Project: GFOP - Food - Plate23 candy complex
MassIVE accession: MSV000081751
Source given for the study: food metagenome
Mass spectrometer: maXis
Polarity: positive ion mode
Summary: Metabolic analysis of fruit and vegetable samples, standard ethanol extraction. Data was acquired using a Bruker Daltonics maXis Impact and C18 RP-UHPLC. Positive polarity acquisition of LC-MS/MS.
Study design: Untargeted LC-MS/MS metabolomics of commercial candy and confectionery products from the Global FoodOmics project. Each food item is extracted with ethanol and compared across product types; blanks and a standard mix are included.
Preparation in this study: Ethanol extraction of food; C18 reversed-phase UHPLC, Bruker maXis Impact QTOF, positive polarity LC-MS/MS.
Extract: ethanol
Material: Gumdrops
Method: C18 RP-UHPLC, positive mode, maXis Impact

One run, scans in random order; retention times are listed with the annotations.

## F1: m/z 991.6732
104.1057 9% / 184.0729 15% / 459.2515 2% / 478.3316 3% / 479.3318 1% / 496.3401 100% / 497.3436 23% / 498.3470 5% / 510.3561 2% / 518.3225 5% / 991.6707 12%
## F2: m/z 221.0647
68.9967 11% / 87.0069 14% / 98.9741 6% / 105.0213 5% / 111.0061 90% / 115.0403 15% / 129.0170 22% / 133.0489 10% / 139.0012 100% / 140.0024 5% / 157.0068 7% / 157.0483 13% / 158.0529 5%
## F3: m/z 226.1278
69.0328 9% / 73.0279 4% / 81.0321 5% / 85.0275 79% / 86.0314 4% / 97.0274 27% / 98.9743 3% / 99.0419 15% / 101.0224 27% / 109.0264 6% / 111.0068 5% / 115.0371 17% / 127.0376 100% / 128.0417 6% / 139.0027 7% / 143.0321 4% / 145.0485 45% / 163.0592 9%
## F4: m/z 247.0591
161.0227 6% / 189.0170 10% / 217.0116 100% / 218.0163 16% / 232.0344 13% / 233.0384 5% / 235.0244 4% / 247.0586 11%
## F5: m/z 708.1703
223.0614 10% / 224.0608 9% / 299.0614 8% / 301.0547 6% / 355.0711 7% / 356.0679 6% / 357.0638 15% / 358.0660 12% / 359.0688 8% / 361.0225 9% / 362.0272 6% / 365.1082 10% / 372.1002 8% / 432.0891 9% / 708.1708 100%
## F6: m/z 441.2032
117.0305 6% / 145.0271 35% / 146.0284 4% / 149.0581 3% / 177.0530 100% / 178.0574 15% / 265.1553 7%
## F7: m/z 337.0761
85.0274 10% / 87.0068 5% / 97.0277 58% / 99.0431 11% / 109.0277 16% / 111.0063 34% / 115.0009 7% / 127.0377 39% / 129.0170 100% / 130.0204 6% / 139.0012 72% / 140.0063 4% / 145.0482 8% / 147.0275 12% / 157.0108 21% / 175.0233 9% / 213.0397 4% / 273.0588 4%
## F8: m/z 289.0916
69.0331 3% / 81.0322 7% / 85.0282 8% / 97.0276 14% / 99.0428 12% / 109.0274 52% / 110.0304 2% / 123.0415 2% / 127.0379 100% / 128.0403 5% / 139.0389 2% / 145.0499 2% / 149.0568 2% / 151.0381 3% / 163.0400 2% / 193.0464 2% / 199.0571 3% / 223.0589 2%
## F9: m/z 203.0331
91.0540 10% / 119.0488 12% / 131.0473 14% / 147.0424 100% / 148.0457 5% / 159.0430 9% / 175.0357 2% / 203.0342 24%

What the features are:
F1 (991.6732): Composition C48H101N2O14P2+; not identified further. It comes off at 7.1 min.
Fragment ions: m/z 991.6707 C48H101N2O14P2+ (precursor); m/z 518.3225 C33H44NO4+; m/z 184.0729 C12H10NO+; m/z 104.1057 C5H14NO+
F2 (221.0647): Likely formula C8H12O7 ([M+H]+, ion C8H13O7+). Likely class: Carboxylic acids and derivatives. It comes off at 0.9 min.
Candidates for C8H12O7 [M+H]+, with the chance of each: 0.40 2-(2-ethoxy-2-oxoethyl)-2-hydroxybutanedioic acid, CCOC(=O)CC(O)(CC(=O)O)C(=O)O; 0.04 Citronensauredimethylester, COC(=O)CC(O)(CC(=O)OC)C(=O)O; 0.03 3-ethoxycarbonyl-3-hydroxypentanedioic acid, CCOC(=O)C(O)(CC(=O)O)CC(=O)O; 0.53 not listed
Fragment ions: m/z 157.0483 C7H9O4+ (loss of CH2O2 + H2O); m/z 133.0489 C5H9O4+ (loss of C3H4O3); m/z 129.0170 C5H5O4+ (loss of C3H8O3); m/z 111.0061 C5H3O3+; m/z 87.0069 C3H3O3+; m/z 68.9967 C3HO2+
F3 (226.1278): Likely formula C8H16O6 ([M+NH4]+, ion C8H20NO6+). It comes off at 0.4 min.
Candidates for C8H16O6 [M+NH4]+, with the chance of each: 0.45 Eleutheroside C, CCOC1OC(CO)C(O)C(O)C1O; 0.13 Ethyl beta-d-galactofuranoside, CCOC1OC(C(O)CO)C(O)C1O; 0.42 not listed
Fragment ions: m/z 163.0592 C6H11O5+ (loss of C2H9NO); m/z 145.0485 C6H9O4+ (loss of C2H11NO2); m/z 127.0376 C6H7O3+ (loss of C2H13NO3); m/z 115.0371 C5H7O3+; m/z 111.0068 C5H3O3+; m/z 109.0264 C6H5O2+; m/z 101.0224 C4H5O3+; m/z 97.0274 C5H5O2+; m/z 85.0275 C4H5O2+; m/z 81.0321 C5H5O+; m/z 69.0328 C4H5O+
F4 (247.0591): Neutral formula C13H10O5 ([M+H]+); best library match Isopimpinellin, SMILES O=c1ccc2c(OC)c3ccoc3c(OC)c2o1. It comes off at 5.2 min.
Fragment ions: m/z 247.0586 C13H11O5+ (precursor); m/z 232.0344 C12H8O5+•; m/z 161.0227 C9H5O3+ (loss of C4H6O2)
F5 (708.1703): Level 4: C19H39N3O23P+. It comes off at 10.0 min.
Fragment ions: m/z 708.1708 C19H39N3O23P+ (precursor); m/z 432.0891 C8H22N3O17+; m/z 365.1082 C13H22N2O8P+; m/z 358.0660 C14H17NO8P+; m/z 301.0547 C11H14N2O6P+; m/z 299.0614 C8H16N2O8P+
F6 (441.2032): C24H28N2O6, [M+H]+: Diferuloyl putrescine or an isomer (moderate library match). COc1cc(C=CC(=O)NCCCCNC(=O)C=Cc2ccc(O)c(OC)c2)ccc1O. It comes off at 4.5 min.
Fragment ions: m/z 265.1553 C19H21O+; m/z 177.0530 C10H9O3+; m/z 149.0581 C9H9O2+; m/z 145.0271 C9H5O2+
F7 (337.0761): Composition C12H17O11+; not identified further. It comes off at 0.4 min.
Fragment ions: m/z 273.0588 C11H13O8+ (loss of CH2O2 + H2O); m/z 157.0108 C6H5O5+; m/z 147.0275 C5H7O5+; m/z 145.0482 C6H9O4+; m/z 129.0170 C5H5O4+; m/z 127.0377 C6H7O3+; m/z 115.0009 C4H3O4+; m/z 111.0063 C5H3O3+; m/z 109.0277 C6H5O2+; m/z 99.0431 C5H7O2+; m/z 97.0277 C5H5O2+; m/z 87.0068 C3H3O3+; m/z 85.0274 C4H5O2+
F8 (289.0916): Composition C12H17O8+; not identified further. It comes off at 0.3 min.
Fragment ions: m/z 127.0379 C6H7O3+; m/z 109.0274 C6H5O2+; m/z 99.0428 C5H7O2+; m/z 97.0276 C5H5O2+; m/z 85.0282 C4H5O2+; m/z 81.0322 C5H5O+
F9 (203.0331): Composition C11H7O4+; not identified further. It comes off at 8.0 min.
Fragment ions: m/z 203.0342 C11H7O4+ (precursor); m/z 159.0430 C10H7O2+ (loss of CO2); m/z 147.0424 C9H7O2+ (loss of C2O2); m/z 131.0473 C9H7O+ (loss of C2O3); m/z 119.0488 C8H7O+ (loss of C3O3)
